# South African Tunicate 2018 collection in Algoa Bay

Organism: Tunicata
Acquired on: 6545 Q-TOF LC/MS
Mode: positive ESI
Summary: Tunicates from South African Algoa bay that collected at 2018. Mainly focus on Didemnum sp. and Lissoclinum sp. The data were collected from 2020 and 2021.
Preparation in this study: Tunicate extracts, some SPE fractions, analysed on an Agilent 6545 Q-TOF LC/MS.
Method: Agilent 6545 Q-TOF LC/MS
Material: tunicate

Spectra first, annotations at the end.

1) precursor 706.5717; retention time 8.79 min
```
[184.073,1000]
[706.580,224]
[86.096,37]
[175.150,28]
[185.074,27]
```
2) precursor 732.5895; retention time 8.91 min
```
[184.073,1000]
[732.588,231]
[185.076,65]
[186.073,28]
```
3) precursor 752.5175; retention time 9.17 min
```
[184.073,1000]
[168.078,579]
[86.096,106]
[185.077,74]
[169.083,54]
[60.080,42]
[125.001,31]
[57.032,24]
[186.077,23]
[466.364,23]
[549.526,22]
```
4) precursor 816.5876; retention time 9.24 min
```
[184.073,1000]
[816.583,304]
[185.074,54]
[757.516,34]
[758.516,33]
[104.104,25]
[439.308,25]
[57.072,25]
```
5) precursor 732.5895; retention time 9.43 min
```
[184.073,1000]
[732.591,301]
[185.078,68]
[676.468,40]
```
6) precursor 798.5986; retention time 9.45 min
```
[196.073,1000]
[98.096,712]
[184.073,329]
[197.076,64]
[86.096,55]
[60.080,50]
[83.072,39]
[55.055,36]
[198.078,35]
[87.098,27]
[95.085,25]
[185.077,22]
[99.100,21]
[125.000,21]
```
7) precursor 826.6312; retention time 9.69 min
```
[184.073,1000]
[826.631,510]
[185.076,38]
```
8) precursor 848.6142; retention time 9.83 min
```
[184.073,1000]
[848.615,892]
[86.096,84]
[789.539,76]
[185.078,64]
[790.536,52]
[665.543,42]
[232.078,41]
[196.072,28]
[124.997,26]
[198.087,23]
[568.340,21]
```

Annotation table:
1 (706.5717): Lipid: PC O-31:0 (C39H80NO7P, [M+H]+).
2 (732.5895): Level 3: PC O-33:1 | C41H82NO7P | [M+H]+. Sum composition; the individual chains are not resolved.
3 (752.5175): Lipid PC 34:5 (C42H74NO8P, [M+H]+); chains and positions are not fixed. (p = 0.93).
Fragment ions: m/z 168.078 C5H15NO3P+; m/z 86.096 C5H12N+; m/z 60.080 C3H10N+
4 (816.5876): Composition C46H84NNaO7P+; not identified further. Another ion of the same compound would help confirm this. (p = 0.91)
5 (732.5895): Level 3: PC O-33:1 | C41H82NO7P | [M+H]+.
6 (798.5986): Tentative composition C45H85NO8P+.
Fragment ions: m/z 196.073 C6H15NO4P+; m/z 98.096 C6H12N+; m/z 86.096 C5H12N+; m/z 60.080 C3H10N+
7 (826.6312): Composition C47H89NO8P+; not identified further. Class: Glycerophospholipids. (p = 0.99)
8 (848.6142): Composition C47H88NNaO8P+; not identified further. Another ion of the same compound would help confirm this.
Fragment ions: m/z 848.615 precursor; m/z 790.536 C43H78NNaO8P+; m/z 789.539 C44H79NaO8P+; m/z 86.096 C5H12N+
